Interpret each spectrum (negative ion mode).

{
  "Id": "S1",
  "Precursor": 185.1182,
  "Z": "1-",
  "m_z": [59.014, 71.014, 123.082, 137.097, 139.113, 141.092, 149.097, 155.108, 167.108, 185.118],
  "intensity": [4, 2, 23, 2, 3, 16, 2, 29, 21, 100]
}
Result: The ion is C10H17O3-. Collision energy 27.5.
Peak formulas, by exact mass: 59.014 C2H3O2-; 71.014 C3H3O2-; 123.082 C8H11O-; 137.097 C9H13O-; 139.113 C9H15O-; 141.092 C8H13O2-; 149.097 C10H13O-; 155.108 C9H15O2-; 167.108 C10H15O2-; 185.118 C10H17O3- precursor

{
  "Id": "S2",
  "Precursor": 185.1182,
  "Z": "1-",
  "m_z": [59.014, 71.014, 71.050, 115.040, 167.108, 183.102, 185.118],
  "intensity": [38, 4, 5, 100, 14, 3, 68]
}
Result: The ion is C10H17O3-. Collision energy 27.5.
Peak formulas, by exact mass: 59.014 C2H3O2-; 71.050 C4H7O-; 115.040 C5H7O3-; 167.108 C10H15O2-; 185.118 C10H17O3- precursor

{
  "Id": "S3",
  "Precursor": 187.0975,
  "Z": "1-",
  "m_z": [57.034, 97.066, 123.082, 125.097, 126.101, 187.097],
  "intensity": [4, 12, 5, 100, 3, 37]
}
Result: [M-H]- of Azelaic acid (C9H16O4); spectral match. O=C(O)CCCCCCCC(=O)O Lipid shorthand: FA 9:1;O2. Class: Lipids and lipid-like molecules > Fatty Acyls. Collision energy 27.5.
Peak formulas, by exact mass: 57.034 C3H5O-; 97.066 C6H9O-; 123.082 C8H11O-; 125.097 C8H13O-; 187.097 C9H15O4- precursor

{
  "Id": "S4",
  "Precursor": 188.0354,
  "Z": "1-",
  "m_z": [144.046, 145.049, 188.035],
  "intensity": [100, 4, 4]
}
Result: Ion C10H6NO3-, likely [M-H]- of C10H7NO3; structure open. Collision energy 27.5.
Structure candidates for C10H7NO3 [M-H]-, most likely first: Kynurenic acid, O=C(O)c1cc(=O)c2ccccc2[nH]1 (36%); 4-oxo-1H-quinoline-3-carboxylic acid, O=C(O)c1cnc2ccccc2c1O (4%); something else (60%)
Peak formulas, by exact mass: 144.046 C9H6NO-; 188.035 C10H6NO3- precursor

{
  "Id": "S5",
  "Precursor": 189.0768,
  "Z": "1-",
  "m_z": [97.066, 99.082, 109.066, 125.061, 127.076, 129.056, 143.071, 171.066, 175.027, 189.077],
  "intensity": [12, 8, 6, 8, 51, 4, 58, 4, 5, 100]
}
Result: The ion is C8H13O5-. Collision energy 27.5.
Peak formulas, by exact mass: 97.066 C6H9O-; 99.082 C6H11O-; 109.066 C7H9O-; 125.061 C7H9O2-; 127.076 C7H11O2-; 129.056 C6H9O3-; 143.071 C7H11O3-; 171.066 C8H11O4-; 189.077 C8H13O5- precursor

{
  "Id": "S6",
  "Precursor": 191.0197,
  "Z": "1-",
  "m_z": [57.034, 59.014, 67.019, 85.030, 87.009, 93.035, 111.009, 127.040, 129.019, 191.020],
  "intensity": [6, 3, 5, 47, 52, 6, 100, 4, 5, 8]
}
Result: Putatively Citric acid (C6H8O7, [M-H]-): O=C(O)CC(O)(CC(=O)O)C(=O)O Isomers are not excluded. Class: Organic acids and derivatives > Carboxylic acids and derivatives. Collision energy 27.5.
Peak formulas, by exact mass: 57.034 C3H5O-; 85.030 C4H5O2-; 87.009 C3H3O3-; 111.009 C5H3O3-; 129.019 C5H5O4-; 191.020 C6H7O7- precursor

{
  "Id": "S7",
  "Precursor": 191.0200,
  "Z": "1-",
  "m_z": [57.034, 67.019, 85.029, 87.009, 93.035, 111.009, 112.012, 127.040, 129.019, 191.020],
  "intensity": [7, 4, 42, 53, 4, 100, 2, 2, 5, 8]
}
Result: Putatively Citric acid (C6H8O7, [M-H]-): OC(=O)C(O)(CC(=O)O)CC(=O)O A positional isomer or stereoisomer could give the same spectrum. Class: Organic acids and derivatives > Carboxylic acids and derivatives. Collision energy 27.5.
Peak formulas, by exact mass: 57.034 C3H5O-; 85.029 C4H5O2-; 87.009 C3H3O3-; 111.009 C5H3O3-; 129.019 C5H5O4-; 191.020 C6H7O7- precursor

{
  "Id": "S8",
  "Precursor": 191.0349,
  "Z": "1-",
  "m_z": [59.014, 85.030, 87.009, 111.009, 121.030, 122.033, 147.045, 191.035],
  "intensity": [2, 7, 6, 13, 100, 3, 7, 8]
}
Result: Ion C10H7O4-, likely [M-H]- of C10H8O4; structure open. Collision energy 27.5.
Peak formulas, by exact mass: 87.009 C3H3O3-; 111.009 C5H3O3-; 121.030 C7H5O2-; 147.045 C9H7O2-; 191.035 C10H7O4- precursor

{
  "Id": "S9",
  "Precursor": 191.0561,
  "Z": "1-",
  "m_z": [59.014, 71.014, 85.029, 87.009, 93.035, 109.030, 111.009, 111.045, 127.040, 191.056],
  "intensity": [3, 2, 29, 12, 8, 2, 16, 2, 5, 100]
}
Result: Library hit: Quinic acid; C7H12O6; [M-H]-; OC1(C(=O)O)CC(O)C(O)C(O)C1. Class: Organic oxygen compounds / Organooxygen compounds. Collision energy 27.5.
Peak formulas, by exact mass: 59.014 C2H3O2- acetate or sugar cross-ring ion; 71.014 C3H3O2-; 85.029 C4H5O2-; 87.009 C3H3O3-; 93.035 C6H5O-; 109.030 C6H5O2-; 111.045 C6H7O2-; 127.040 C6H7O3-; 191.056 C7H11O6- precursor

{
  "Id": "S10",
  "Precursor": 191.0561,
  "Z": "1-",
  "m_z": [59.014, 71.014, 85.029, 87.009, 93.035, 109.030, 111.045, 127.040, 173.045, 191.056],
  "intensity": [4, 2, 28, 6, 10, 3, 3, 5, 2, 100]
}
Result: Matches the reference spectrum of Quinic acid. Formula C7H12O6, ion [M-H]-, structure C(=O)(O)C1(O)CC(O)C(O)C(O)C1. Class: Organooxygen compounds. Collision energy 27.5.
Peak formulas, by exact mass: 59.014 C2H3O2- acetate or sugar cross-ring ion; 71.014 C3H3O2-; 85.029 C4H5O2-; 87.009 C3H3O3-; 93.035 C6H5O-; 109.030 C6H5O2-; 111.045 C6H7O2-; 127.040 C6H7O3-; 173.045 C7H9O5-; 191.056 C7H11O6- precursor

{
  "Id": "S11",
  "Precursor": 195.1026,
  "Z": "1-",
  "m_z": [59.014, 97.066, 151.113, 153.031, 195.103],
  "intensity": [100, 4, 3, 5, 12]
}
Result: The ion is C11H15O3-. Collision energy 27.5.
Peak formulas, by exact mass: 59.014 C2H3O2-; 195.103 C11H15O3- precursor

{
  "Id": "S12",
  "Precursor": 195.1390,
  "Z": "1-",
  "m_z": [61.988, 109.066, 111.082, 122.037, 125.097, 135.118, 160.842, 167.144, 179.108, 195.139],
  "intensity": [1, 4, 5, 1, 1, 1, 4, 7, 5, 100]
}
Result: The ion is C12H19O2-. Collision energy 27.5.
Peak formulas, by exact mass: 109.066 C7H9O-; 111.082 C7H11O-; 125.097 C8H13O-; 135.118 C10H15-; 167.144 C11H19O-; 179.108 C11H15O2-; 195.139 C12H19O2- precursor

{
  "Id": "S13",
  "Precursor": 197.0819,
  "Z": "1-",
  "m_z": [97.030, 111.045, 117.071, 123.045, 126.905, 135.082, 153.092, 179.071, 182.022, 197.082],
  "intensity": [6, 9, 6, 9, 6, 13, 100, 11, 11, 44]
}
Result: Ion C10H13O4-, likely [M-H]- of C10H14O4; structure open. Collision energy 27.5.
Peak formulas, by exact mass: 97.030 C5H5O2-; 111.045 C6H7O2-; 117.071 C9H9-; 123.045 C7H7O2-; 135.082 C9H11O-; 153.092 C9H13O2-; 179.071 C10H11O3-; 197.082 C10H13O4- precursor

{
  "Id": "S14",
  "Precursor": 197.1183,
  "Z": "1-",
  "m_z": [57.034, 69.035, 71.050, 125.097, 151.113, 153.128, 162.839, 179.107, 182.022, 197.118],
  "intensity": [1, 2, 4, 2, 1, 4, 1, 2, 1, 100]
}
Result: The ion is C11H17O3-. Collision energy 27.5.
Peak formulas, by exact mass: 57.034 C3H5O-; 69.035 C4H5O-; 71.050 C4H7O-; 125.097 C8H13O-; 151.113 C10H15O-; 153.128 C10H17O-; 179.107 C11H15O2-; 197.118 C11H17O3- precursor

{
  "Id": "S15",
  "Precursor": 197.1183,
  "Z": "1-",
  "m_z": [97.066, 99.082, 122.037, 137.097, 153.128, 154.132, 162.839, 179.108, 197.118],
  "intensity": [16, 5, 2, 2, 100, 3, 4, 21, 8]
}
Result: The ion is C11H17O3-. Collision energy 27.5.
Peak formulas, by exact mass: 97.066 C6H9O-; 99.082 C6H11O-; 153.128 C10H17O-; 179.108 C11H15O2-; 197.118 C11H17O3- precursor

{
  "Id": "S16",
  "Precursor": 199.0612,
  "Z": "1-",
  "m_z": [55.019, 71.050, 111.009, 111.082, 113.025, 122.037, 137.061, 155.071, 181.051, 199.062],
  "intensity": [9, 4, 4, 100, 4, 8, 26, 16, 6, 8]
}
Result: Ion C9H11O5-, likely [M-H]- of C9H12O5; structure open. Collision energy 27.5.
Peak formulas, by exact mass: 55.019 C3H3O-; 111.082 C7H11O-; 113.025 C5H5O3-; 137.061 C8H9O2-; 155.071 C8H11O3-; 181.051 C9H9O4-; 199.062 C9H11O5- precursor

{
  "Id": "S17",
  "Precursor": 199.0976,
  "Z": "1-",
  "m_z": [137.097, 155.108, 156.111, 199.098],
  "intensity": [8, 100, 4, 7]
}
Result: The ion is C10H15O4-. Collision energy 27.5.
Peak formulas, by exact mass: 137.097 C9H13O-; 155.108 C9H15O2-; 199.098 C10H15O4- precursor

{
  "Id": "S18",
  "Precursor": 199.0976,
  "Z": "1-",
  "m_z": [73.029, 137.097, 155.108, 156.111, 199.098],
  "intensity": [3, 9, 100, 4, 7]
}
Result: The ion is C10H15O4-. Collision energy 27.5.
Peak formulas, by exact mass: 137.097 C9H13O-; 155.108 C9H15O2-; 199.098 C10H15O4- precursor

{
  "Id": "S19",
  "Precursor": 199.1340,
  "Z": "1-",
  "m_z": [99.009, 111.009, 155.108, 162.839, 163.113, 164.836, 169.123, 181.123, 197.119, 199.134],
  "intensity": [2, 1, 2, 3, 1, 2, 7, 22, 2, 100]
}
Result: The ion is C11H19O3-. Collision energy 27.5.
Peak formulas, by exact mass: 99.009 C4H3O3-; 155.108 C9H15O2-; 163.113 C11H15O-; 169.123 C10H17O2-; 181.123 C11H17O2-; 199.134 C11H19O3- precursor

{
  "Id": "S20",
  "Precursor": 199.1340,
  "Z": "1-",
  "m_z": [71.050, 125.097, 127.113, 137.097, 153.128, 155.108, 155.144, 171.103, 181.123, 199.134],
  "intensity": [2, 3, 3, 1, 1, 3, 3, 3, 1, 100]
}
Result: The ion is C11H19O3-. Collision energy 27.5.
Peak formulas, by exact mass: 71.050 C4H7O-; 125.097 C8H13O-; 127.113 C8H15O-; 137.097 C9H13O-; 153.128 C10H17O-; 155.108 C9H15O2-; 155.144 C10H19O-; 171.103 C9H15O3-; 181.123 C11H17O2-; 199.134 C11H19O3- precursor

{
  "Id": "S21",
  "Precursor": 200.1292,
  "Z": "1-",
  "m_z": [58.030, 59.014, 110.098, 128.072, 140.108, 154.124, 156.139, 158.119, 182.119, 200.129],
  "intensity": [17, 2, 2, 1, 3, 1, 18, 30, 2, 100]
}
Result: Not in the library, but it fragments like 6-Acetamidohexanoic acid (CC(=O)NCCCCCC(=O)O) offset by +28.0313 = +C2H4. That gives C10H19NO3 ([M-H]-). The formula is firmer than the structure. Collision energy 27.5.
Peak formulas, by exact mass: 58.030 C2H4NO-; 59.014 C2H3O2-; 110.098 C7H12N-; 140.108 C8H14NO-; 154.124 C9H16NO-; 156.139 C9H18NO-; 158.119 C8H16NO2-; 200.129 C10H18NO3- precursor

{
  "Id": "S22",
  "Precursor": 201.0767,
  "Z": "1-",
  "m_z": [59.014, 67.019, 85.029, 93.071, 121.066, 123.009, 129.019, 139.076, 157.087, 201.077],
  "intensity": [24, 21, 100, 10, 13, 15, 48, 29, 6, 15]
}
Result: Ion C9H13O5-, likely [M-H]- of C9H14O5; structure open. Collision energy 27.5.
Peak formulas, by exact mass: 59.014 C2H3O2-; 67.019 C4H3O-; 85.029 C4H5O2-; 93.071 C7H9-; 121.066 C8H9O-; 129.019 C5H5O4-; 139.076 C8H11O2-; 157.087 C8H13O3-; 201.077 C9H13O5- precursor

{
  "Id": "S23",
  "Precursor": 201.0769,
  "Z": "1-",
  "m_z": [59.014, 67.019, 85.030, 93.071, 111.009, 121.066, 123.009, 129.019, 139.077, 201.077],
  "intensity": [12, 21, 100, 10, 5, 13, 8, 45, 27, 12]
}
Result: Ion C9H13O5-, likely [M-H]- of C9H14O5; structure open. Collision energy 27.5.
Peak formulas, by exact mass: 59.014 C2H3O2-; 67.019 C4H3O-; 85.030 C4H5O2-; 93.071 C7H9-; 111.009 C5H3O3-; 121.066 C8H9O-; 129.019 C5H5O4-; 139.077 C8H11O2-; 201.077 C9H13O5- precursor

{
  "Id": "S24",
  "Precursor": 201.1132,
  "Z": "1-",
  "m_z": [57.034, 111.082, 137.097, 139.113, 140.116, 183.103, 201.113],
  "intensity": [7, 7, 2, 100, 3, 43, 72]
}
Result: Sebacic acid, C10H18O4, [M-H]-, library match (level 2). SMILES C(CCCCC(=O)O)CCCC(=O)O Shorthand FA 10:1;O2. Class: Fatty Acyls. Collision energy 27.5.
Peak formulas, by exact mass: 57.034 C3H5O-; 111.082 C7H11O-; 137.097 C9H13O-; 139.113 C9H15O-; 183.103 C10H15O3-; 201.113 C10H17O4- precursor

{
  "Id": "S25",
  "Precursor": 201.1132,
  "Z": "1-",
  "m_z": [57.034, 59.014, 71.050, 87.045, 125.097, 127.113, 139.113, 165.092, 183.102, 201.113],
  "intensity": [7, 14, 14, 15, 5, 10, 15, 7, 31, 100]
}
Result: The ion is C10H17O4-. Collision energy 27.5.
Peak formulas, by exact mass: 57.034 C3H5O-; 59.014 C2H3O2-; 71.050 C4H7O-; 87.045 C4H7O2-; 125.097 C8H13O-; 127.113 C8H15O-; 139.113 C9H15O-; 165.092 C10H13O2-; 183.102 C10H15O3-; 201.113 C10H17O4- precursor

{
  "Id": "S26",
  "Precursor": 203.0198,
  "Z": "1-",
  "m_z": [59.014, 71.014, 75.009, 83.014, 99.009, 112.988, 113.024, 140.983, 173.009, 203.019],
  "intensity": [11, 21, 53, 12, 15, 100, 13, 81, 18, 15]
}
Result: Ion C7H7O7-, likely [M-H]- of C7H8O7; structure open. Collision energy 27.5.
Peak formulas, by exact mass: 59.014 C2H3O2-; 71.014 C3H3O2-; 75.009 C2H3O3-; 83.014 C4H3O2-; 99.009 C4H3O3-; 112.988 C4HO4-; 113.024 C5H5O3-; 173.009 C6H5O6-; 203.019 C7H7O7- precursor

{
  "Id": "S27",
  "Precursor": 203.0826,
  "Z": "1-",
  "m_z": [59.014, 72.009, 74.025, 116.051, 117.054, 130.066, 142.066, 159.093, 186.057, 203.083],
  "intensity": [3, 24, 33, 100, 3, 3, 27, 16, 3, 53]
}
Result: [M-H]- of Tryptophan (C11H12N2O2); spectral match. NC(Cc1c[nH]c2ccccc12)C(=O)O. Compound class: Indoles and derivatives. Collision energy 27.5.
Peak formulas, by exact mass: 72.009 C2H2NO2-; 74.025 C2H4NO2- glycinate; 116.051 C8H6N- (*c1c[nH]c2ccccc12); 130.066 C9H8N- (*Cc1c[nH]c2ccccc12); 142.066 C10H8N-; 159.093 C10H11N2-; 186.057 C11H8NO2-; 203.083 C11H11N2O2- precursor

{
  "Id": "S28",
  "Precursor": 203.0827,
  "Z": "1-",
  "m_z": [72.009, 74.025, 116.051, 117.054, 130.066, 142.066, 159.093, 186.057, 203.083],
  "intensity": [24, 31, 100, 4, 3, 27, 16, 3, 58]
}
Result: [M-H]- of Tryptophan (C11H12N2O2); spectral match. NC(Cc1c[nH]c2ccccc12)C(=O)O. Compound class: Organoheterocyclic compounds / Indoles and derivatives. Collision energy 27.5.
Peak formulas, by exact mass: 72.009 C2H2NO2-; 74.025 C2H4NO2- glycinate; 116.051 C8H6N- (*c1c[nH]c2ccccc12); 130.066 C9H8N- (*Cc1c[nH]c2ccccc12); 142.066 C10H8N-; 159.093 C10H11N2-; 186.057 C11H8NO2-; 203.083 C11H11N2O2- precursor

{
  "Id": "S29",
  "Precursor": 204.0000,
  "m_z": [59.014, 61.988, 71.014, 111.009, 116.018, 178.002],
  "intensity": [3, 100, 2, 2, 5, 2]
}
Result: Not annotated. Collision energy 27.5.

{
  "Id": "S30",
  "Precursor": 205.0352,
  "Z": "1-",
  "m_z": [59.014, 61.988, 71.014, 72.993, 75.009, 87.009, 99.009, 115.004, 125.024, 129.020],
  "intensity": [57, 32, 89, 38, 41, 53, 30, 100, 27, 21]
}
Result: The ion is C7H9O7-. Collision energy 27.5.
Peak formulas, by exact mass: 59.014 C2H3O2-; 71.014 C3H3O2-; 72.993 C2HO3-; 75.009 C2H3O3-; 87.009 C3H3O3-; 99.009 C4H3O3-; 115.004 C4H3O4-; 125.024 C6H5O3-; 129.020 C5H5O4-

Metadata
Study organism: Lycium chinense
MS platform: Q Exactive
Data set: Reference metabolome of Lycium chinense, several tissues, redundant spectra removed
